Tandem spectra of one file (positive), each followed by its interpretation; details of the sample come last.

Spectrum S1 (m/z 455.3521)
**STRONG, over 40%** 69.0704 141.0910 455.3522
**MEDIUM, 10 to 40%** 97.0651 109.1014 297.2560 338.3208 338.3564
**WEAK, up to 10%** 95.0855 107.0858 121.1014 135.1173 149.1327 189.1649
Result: The ion is C30H47O3+. (p = 1.00). Eluted at 368 s.
Peaks:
  69.0704: C5H9+
  95.0855: C7H11+
  97.0651: C6H9O+
  107.0858: C8H11+
  109.1014: C8H13+
  121.1014: C9H13+
  135.1173: C10H15+
  141.0910: C8H13O2+
  149.1327: C11H17+
  189.1649: C14H21+
  455.3522: precursor

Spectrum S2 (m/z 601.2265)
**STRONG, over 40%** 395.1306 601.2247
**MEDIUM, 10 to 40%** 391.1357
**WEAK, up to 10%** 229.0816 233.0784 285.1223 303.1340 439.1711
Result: Ion C29H38NaO12+, likely [M+Na]+ of C29H38O12; structure open. (p = 0.98). Eluted at 338 s.
Peaks:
  233.0784: C11H14NaO4+
  391.1357: C18H24NaO8+
  395.1306: C17H24NaO9+
  601.2247: precursor

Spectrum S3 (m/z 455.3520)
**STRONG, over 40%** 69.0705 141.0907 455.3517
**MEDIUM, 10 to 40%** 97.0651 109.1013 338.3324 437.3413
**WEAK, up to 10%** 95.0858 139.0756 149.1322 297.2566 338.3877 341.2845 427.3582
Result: The ion is C30H47O3+. (p = 1.00). Eluted at 377 s.
Peaks:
  69.0705: C5H9+
  95.0858: C7H11+
  97.0651: C6H9O+
  109.1013: C8H13+
  139.0756: C8H11O2+
  141.0907: C8H13O2+
  149.1322: C11H17+
  341.2845: C24H37O+
  427.3582: C29H47O2+ (loss of CO)
  437.3413: C30H45O2+ (loss of H2O)
  455.3517: precursor

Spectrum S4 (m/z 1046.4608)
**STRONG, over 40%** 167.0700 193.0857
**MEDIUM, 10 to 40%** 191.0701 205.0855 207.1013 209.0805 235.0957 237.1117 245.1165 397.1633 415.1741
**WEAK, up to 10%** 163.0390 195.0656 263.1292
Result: Unassigned. Eluted at 340 s.

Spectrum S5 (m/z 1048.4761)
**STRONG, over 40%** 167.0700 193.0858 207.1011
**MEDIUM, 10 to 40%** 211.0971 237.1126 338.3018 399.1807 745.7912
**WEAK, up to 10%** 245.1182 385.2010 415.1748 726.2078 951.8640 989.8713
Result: No confident match or formula. Eluted at 346 s.

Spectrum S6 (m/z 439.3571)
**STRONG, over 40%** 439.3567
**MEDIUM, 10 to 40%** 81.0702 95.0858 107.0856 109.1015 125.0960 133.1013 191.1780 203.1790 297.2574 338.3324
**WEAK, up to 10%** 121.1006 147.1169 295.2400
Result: The ion is C30H47O2+. Likely class: Prenol lipids. (p = 1.00). Eluted at 357 s.
Peaks:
  81.0702: C6H9+
  95.0858: C7H11+
  107.0856: C8H11+
  109.1015: C8H13+
  121.1006: C9H13+
  125.0960: C8H13O+
  133.1013: C10H13+
  147.1169: C11H15+
  203.1790: C15H23+
  297.2574: C22H33+
  439.3567: precursor

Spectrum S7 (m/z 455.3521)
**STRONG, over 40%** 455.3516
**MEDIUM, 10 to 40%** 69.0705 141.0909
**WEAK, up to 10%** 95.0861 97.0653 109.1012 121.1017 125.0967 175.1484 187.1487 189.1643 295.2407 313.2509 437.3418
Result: The ion is C30H47O3+. (p = 0.99). Eluted at 375 s.
Peaks:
  69.0705: C5H9+
  95.0861: C7H11+
  97.0653: C6H9O+
  109.1012: C8H13+
  121.1017: C9H13+
  125.0967: C8H13O+
  141.0909: C8H13O2+
  175.1484: C13H19+
  187.1487: C14H19+
  189.1643: C14H21+
  437.3418: C30H45O2+ (loss of H2O)
  455.3516: precursor

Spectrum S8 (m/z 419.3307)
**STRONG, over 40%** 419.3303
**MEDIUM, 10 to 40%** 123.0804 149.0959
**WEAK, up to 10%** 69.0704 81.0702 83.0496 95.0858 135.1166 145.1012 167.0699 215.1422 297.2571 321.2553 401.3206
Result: The ion is C30H43O+. May be an in-source fragment. (p = 0.93). Eluted at 381 s.
Peaks:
  69.0704: C5H9+
  81.0702: C6H9+
  83.0496: C5H7O+
  95.0858: C7H11+
  123.0804: C8H11O+
  135.1166: C10H15+
  145.1012: C11H13+
  149.0959: C10H13O+
  297.2571: C22H33+
  401.3206: C30H41+ (loss of H2O)
  419.3303: precursor

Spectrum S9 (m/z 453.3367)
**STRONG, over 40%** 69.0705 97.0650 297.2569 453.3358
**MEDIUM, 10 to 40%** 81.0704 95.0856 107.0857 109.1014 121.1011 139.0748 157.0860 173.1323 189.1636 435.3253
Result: The ion is C30H45O3+. (p = 1.00). Eluted at 345 s.
Peaks:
  69.0705: C5H9+
  81.0704: C6H9+
  95.0856: C7H11+
  97.0650: C6H9O+
  107.0857: C8H11+
  109.1014: C8H13+
  121.1011: C9H13+
  139.0748: C8H11O2+
  157.0860: C8H13O3+
  173.1323: C13H17+
  189.1636: C14H21+
  297.2569: C22H33+
  435.3253: C30H43O2+ (loss of H2O)
  453.3358: precursor

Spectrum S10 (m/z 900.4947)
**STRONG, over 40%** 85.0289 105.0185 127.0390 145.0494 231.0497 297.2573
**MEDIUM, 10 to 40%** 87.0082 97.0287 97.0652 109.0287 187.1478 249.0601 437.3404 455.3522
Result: Ion C45H74NO17+, likely [M+NH4]+ of C45H70O17; structure open. Likely class: Prenol lipids. (p = 0.97). Eluted at 379 s.
Peaks:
  85.0289: C4H5O2+
  87.0082: C3H3O3+
  97.0287: C5H5O2+
  97.0652: C6H9O+
  105.0185: C3H5O4+
  109.0287: C6H5O2+
  127.0390: C6H7O3+
  145.0494: C6H9O4+
  187.1478: C14H19+
  231.0497: C9H11O7+
  249.0601: C9H13O8+
  297.2573: C22H33+
  437.3404: C30H45O2+
  455.3522: C30H47O3+

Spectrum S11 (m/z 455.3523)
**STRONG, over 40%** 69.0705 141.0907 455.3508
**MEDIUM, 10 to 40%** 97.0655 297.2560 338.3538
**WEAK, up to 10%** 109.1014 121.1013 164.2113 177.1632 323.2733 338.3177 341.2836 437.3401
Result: The ion is C30H47O3+. Likely class: Steroids and steroid derivatives. (p = 0.96). Eluted at 369 s.
Peaks:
  69.0705: C5H9+
  97.0655: C6H9O+
  109.1014: C8H13+
  121.1013: C9H13+
  141.0907: C8H13O2+
  177.1632: C13H21+
  323.2733: C24H35+
  341.2836: C24H37O+
  437.3401: C30H45O2+ (loss of H2O)
  455.3508: precursor

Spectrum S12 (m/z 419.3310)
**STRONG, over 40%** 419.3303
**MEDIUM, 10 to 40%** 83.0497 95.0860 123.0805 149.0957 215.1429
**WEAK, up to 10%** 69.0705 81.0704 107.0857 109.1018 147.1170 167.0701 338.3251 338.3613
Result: The ion is C30H43O+. (p = 0.93). Eluted at 378 s.
Peaks:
  69.0705: C5H9+
  81.0704: C6H9+
  83.0497: C5H7O+
  95.0860: C7H11+
  107.0857: C8H11+
  109.1018: C8H13+
  123.0805: C8H11O+
  147.1170: C11H15+
  149.0957: C10H13O+
  215.1429: C15H19O+
  419.3303: precursor

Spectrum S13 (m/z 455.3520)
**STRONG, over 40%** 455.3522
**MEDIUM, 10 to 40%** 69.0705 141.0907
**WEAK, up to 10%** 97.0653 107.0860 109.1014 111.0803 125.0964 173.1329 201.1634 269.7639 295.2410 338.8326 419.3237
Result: The ion is C30H47O3+. (p = 0.97). Eluted at 364 s.
Peaks:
  69.0705: C5H9+
  97.0653: C6H9O+
  107.0860: C8H11+
  109.1014: C8H13+
  111.0803: C7H11O+
  125.0964: C8H13O+
  141.0907: C8H13O2+
  173.1329: C13H17+
  201.1634: C15H21+
  295.2410: C22H31+
  455.3522: precursor

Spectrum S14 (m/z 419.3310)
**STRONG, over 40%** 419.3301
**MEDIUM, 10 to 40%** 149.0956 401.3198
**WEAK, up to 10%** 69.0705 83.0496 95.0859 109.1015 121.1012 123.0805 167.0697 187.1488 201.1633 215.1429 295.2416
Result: The ion is C30H43O+. (p = 0.93). Eluted at 372 s.
Peaks:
  69.0705: C5H9+
  83.0496: C5H7O+
  95.0859: C7H11+
  109.1015: C8H13+
  121.1012: C9H13+
  123.0805: C8H11O+
  149.0956: C10H13O+
  187.1488: C14H19+
  201.1633: C15H21+
  215.1429: C15H19O+
  295.2416: C22H31+
  401.3198: C30H41+ (loss of H2O)
  419.3301: precursor

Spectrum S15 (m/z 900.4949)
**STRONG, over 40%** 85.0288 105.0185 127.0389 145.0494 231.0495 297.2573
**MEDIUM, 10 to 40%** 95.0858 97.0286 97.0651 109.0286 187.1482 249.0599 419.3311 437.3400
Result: Ion C45H74NO17+, likely [M+NH4]+ of C45H70O17; structure open. Likely class: Prenol lipids. (p = 0.97). Eluted at 379 s.
Peaks:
  85.0288: C4H5O2+
  95.0858: C7H11+
  97.0286: C5H5O2+
  97.0651: C6H9O+
  105.0185: C3H5O4+
  109.0286: C6H5O2+
  127.0389: C6H7O3+
  145.0494: C6H9O4+
  187.1482: C14H19+
  231.0495: C9H11O7+
  249.0599: C9H13O8+
  297.2573: C22H33+
  419.3311: C30H43O+
  437.3400: C30H45O2+

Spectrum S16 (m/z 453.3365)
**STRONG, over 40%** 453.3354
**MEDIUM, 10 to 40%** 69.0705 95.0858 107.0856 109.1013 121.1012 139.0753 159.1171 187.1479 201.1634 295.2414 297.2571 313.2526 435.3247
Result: The ion is C30H45O3+. (p = 1.00). Eluted at 337 s.
Peaks:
  69.0705: C5H9+
  95.0858: C7H11+
  107.0856: C8H11+
  109.1013: C8H13+
  121.1012: C9H13+
  139.0753: C8H11O2+
  159.1171: C12H15+
  187.1479: C14H19+
  201.1634: C15H21+
  295.2414: C22H31+
  297.2571: C22H33+
  313.2526: C22H33O+
  435.3247: C30H43O2+ (loss of H2O)
  453.3354: precursor

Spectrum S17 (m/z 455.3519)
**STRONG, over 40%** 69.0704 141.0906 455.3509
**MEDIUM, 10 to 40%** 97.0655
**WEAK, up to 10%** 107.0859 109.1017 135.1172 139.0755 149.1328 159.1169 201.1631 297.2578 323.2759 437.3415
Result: The ion is C30H47O3+. (p = 1.00). Eluted at 378 s.
Peaks:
  69.0704: C5H9+
  97.0655: C6H9O+
  107.0859: C8H11+
  109.1017: C8H13+
  135.1172: C10H15+
  139.0755: C8H11O2+
  141.0906: C8H13O2+
  149.1328: C11H17+
  159.1169: C12H15+
  201.1631: C15H21+
  297.2578: C22H33+
  437.3415: C30H45O2+ (loss of H2O)
  455.3509: precursor

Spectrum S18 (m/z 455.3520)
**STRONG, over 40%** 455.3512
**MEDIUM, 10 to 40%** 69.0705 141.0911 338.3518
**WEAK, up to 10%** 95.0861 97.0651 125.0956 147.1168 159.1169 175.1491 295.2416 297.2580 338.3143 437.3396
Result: The ion is C30H47O3+. (p = 1.00). Eluted at 367 s.
Peaks:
  69.0705: C5H9+
  95.0861: C7H11+
  97.0651: C6H9O+
  125.0956: C8H13O+
  141.0911: C8H13O2+
  147.1168: C11H15+
  159.1169: C12H15+
  175.1491: C13H19+
  295.2416: C22H31+
  297.2580: C22H33+
  455.3512: precursor

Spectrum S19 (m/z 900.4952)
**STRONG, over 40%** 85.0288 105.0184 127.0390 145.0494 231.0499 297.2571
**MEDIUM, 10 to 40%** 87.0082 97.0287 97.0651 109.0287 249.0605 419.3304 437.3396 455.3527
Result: Ion C45H74NO17+, likely [M+NH4]+ of C45H70O17; structure open. Likely class: Prenol lipids. (p = 0.97). Eluted at 378 s.
Peaks:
  85.0288: C4H5O2+
  87.0082: C3H3O3+
  97.0287: C5H5O2+
  97.0651: C6H9O+
  105.0184: C3H5O4+
  109.0287: C6H5O2+
  127.0390: C6H7O3+
  145.0494: C6H9O4+
  231.0499: C9H11O7+
  249.0605: C9H13O8+
  297.2571: C22H33+
  419.3304: C30H43O+
  455.3527: C30H47O3+

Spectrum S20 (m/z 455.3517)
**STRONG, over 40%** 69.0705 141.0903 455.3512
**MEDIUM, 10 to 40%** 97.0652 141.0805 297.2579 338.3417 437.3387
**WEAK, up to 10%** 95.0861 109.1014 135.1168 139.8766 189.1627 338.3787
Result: The ion is C30H47O3+. (p = 1.00). Eluted at 381 s.
Peaks:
  69.0705: C5H9+
  95.0861: C7H11+
  97.0652: C6H9O+
  109.1014: C8H13+
  135.1168: C10H15+
  141.0903: C8H13O2+
  297.2579: C22H33+
  455.3512: precursor

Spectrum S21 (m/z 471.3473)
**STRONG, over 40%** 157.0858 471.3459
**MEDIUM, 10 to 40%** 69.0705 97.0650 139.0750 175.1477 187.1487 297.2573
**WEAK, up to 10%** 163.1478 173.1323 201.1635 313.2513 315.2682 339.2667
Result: The ion is C30H47O4+. (p = 1.00). Eluted at 345 s.
Peaks:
  69.0705: C5H9+
  97.0650: C6H9O+
  139.0750: C8H11O2+
  157.0858: C8H13O3+
  163.1478: C12H19+
  173.1323: C13H17+
  175.1477: C13H19+
  187.1487: C14H19+
  201.1635: C15H21+
  297.2573: C22H33+
  315.2682: C22H35O+
  471.3459: precursor

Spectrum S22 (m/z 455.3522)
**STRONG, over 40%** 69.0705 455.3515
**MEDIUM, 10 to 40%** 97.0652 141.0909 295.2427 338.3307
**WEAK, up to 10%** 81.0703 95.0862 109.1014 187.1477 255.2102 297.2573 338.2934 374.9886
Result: The ion is C30H47O3+. (p = 1.00). Eluted at 376 s.
Peaks:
  69.0705: C5H9+
  81.0703: C6H9+
  95.0862: C7H11+
  97.0652: C6H9O+
  109.1014: C8H13+
  141.0909: C8H13O2+
  187.1477: C14H19+
  255.2102: C19H27+
  295.2427: C22H31+
  297.2573: C22H33+
  455.3515: precursor

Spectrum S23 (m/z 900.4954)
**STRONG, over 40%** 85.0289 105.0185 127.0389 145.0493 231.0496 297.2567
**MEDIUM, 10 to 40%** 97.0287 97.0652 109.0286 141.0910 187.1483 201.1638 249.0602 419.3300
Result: Ion C45H74NO17+, likely [M+NH4]+ of C45H70O17; structure open. Likely class: Prenol lipids. (p = 0.97). Eluted at 377 s.
Peaks:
  85.0289: C4H5O2+
  97.0287: C5H5O2+
  97.0652: C6H9O+
  105.0185: C3H5O4+
  109.0286: C6H5O2+
  127.0389: C6H7O3+
  141.0910: C8H13O2+
  145.0493: C6H9O4+
  187.1483: C14H19+
  201.1638: C15H21+
  231.0496: C9H11O7+
  249.0602: C9H13O8+
  297.2567: C22H33+
  419.3300: C30H43O+

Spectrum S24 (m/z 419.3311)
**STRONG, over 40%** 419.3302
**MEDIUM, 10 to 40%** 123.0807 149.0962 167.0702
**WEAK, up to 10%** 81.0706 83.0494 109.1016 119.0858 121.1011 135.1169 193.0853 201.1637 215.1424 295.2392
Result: The ion is C30H43O+. (p = 0.93). Eluted at 371 s.
Peaks:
  81.0706: C6H9+
  83.0494: C5H7O+
  109.1016: C8H13+
  119.0858: C9H11+
  121.1011: C9H13+
  123.0807: C8H11O+
  135.1169: C10H15+
  149.0962: C10H13O+
  201.1637: C15H21+
  215.1424: C15H19O+
  419.3302: precursor

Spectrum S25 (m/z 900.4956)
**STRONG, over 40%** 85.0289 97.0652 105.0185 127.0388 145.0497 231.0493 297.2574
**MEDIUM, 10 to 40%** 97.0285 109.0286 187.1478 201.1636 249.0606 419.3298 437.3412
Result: Ion C45H74NO17+, likely [M+NH4]+ of C45H70O17; structure open. Likely class: Prenol lipids. (p = 0.97). Eluted at 376 s.
Peaks:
  85.0289: C4H5O2+
  97.0285: C5H5O2+
  97.0652: C6H9O+
  105.0185: C3H5O4+
  109.0286: C6H5O2+
  127.0388: C6H7O3+
  145.0497: C6H9O4+
  187.1478: C14H19+
  201.1636: C15H21+
  231.0493: C9H11O7+
  249.0606: C9H13O8+
  297.2574: C22H33+
  419.3298: C30H43O+
  437.3412: C30H45O2+

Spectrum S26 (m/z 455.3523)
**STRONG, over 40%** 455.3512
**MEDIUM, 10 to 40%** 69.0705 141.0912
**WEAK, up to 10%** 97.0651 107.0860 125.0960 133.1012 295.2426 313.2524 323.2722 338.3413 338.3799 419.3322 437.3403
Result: The ion is C30H47O3+. (p = 0.96). Eluted at 367 s.
Peaks:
  69.0705: C5H9+
  97.0651: C6H9O+
  107.0860: C8H11+
  125.0960: C8H13O+
  133.1012: C10H13+
  141.0912: C8H13O2+
  295.2426: C22H31+
  313.2524: C22H33O+
  323.2722: C24H35+
  419.3322: C30H43O+ (loss of 2 H2O)
  437.3403: C30H45O2+ (loss of H2O)
  455.3512: precursor

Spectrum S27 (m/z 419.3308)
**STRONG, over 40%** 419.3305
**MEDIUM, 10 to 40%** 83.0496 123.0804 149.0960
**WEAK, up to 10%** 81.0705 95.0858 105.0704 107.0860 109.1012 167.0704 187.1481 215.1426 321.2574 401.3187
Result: The ion is C30H43O+. May be an in-source fragment. (p = 0.93). Eluted at 373 s.
Peaks:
  81.0705: C6H9+
  83.0496: C5H7O+
  95.0858: C7H11+
  105.0704: C8H9+
  107.0860: C8H11+
  109.1012: C8H13+
  123.0804: C8H11O+
  149.0960: C10H13O+
  187.1481: C14H19+
  215.1426: C15H19O+
  321.2574: C24H33+ (loss of C6H10O)
  419.3305: precursor

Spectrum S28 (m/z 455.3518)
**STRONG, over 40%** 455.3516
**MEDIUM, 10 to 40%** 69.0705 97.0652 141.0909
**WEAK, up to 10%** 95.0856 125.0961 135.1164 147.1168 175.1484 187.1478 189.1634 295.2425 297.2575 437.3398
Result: The ion is C30H47O3+. (p = 1.00). Eluted at 374 s.
Peaks:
  69.0705: C5H9+
  95.0856: C7H11+
  97.0652: C6H9O+
  125.0961: C8H13O+
  135.1164: C10H15+
  141.0909: C8H13O2+
  147.1168: C11H15+
  175.1484: C13H19+
  187.1478: C14H19+
  189.1634: C14H21+
  295.2425: C22H31+
  297.2575: C22H33+
  437.3398: C30H45O2+ (loss of H2O)
  455.3516: precursor

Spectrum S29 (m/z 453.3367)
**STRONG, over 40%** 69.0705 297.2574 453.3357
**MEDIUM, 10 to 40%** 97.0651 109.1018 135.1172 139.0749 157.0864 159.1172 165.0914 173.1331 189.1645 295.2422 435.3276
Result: The ion is C30H45O3+. (p = 1.00). Eluted at 344 s.
Peaks:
  69.0705: C5H9+
  97.0651: C6H9O+
  109.1018: C8H13+
  135.1172: C10H15+
  139.0749: C8H11O2+
  157.0864: C8H13O3+
  159.1172: C12H15+
  165.0914: C10H13O2+
  173.1331: C13H17+
  189.1645: C14H21+
  295.2422: C22H31+
  297.2574: C22H33+
  435.3276: C30H43O2+ (loss of H2O)
  453.3357: precursor

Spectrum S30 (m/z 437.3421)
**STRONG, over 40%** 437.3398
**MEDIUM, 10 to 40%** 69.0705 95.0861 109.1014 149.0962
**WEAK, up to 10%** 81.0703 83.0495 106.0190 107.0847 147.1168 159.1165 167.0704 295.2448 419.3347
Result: The ion is C30H45O2+. (p = 1.00). Eluted at 358 s.
Peaks:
  69.0705: C5H9+
  81.0703: C6H9+
  83.0495: C5H7O+
  95.0861: C7H11+
  107.0847: C8H11+
  109.1014: C8H13+
  147.1168: C11H15+
  149.0962: C10H13O+
  159.1165: C12H15+
  437.3398: precursor

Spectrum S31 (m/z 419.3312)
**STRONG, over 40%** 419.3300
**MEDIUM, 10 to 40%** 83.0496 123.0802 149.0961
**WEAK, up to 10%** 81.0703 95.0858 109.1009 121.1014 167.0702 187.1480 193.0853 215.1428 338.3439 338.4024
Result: The ion is C30H43O+. (p = 0.93). Eluted at 369 s.
Peaks:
  81.0703: C6H9+
  83.0496: C5H7O+
  95.0858: C7H11+
  109.1009: C8H13+
  121.1014: C9H13+
  123.0802: C8H11O+
  149.0961: C10H13O+
  187.1480: C14H19+
  215.1428: C15H19O+
  419.3300: precursor

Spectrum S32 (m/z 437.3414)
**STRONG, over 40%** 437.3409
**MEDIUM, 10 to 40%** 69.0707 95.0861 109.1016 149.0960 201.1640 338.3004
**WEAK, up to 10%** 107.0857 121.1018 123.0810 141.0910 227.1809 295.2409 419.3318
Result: The ion is C30H45O2+. (p = 0.99). Eluted at 365 s.
Peaks:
  69.0707: C5H9+
  95.0861: C7H11+
  107.0857: C8H11+
  109.1016: C8H13+
  121.1018: C9H13+
  123.0810: C8H11O+
  141.0910: C8H13O2+
  149.0960: C10H13O+
  201.1640: C15H21+
  227.1809: C17H23+
  419.3318: C30H43O+ (loss of H2O)
  437.3409: precursor

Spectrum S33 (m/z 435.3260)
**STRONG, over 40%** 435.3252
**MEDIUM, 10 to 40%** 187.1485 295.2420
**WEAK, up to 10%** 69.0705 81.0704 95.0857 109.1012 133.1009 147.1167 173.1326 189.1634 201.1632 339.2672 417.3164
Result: The ion is C30H43O2+. (p = 1.00). Eluted at 337 s.
Peaks:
  69.0705: C5H9+
  81.0704: C6H9+
  95.0857: C7H11+
  109.1012: C8H13+
  133.1009: C10H13+
  147.1167: C11H15+
  173.1326: C13H17+
  187.1485: C14H19+
  189.1634: C14H21+
  201.1632: C15H21+
  295.2420: C22H31+
  339.2672: C24H35O+ (loss of C6H8O)
  417.3164: C30H41O+ (loss of H2O)
  435.3252: precursor

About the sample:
Species: Alpinia officinarum
Mass spectrometer: Orbitrap Fusion
Material: leaf
Setting: botanical garden, adult live plants
Title: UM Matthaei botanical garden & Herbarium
Tags: Plant peptides
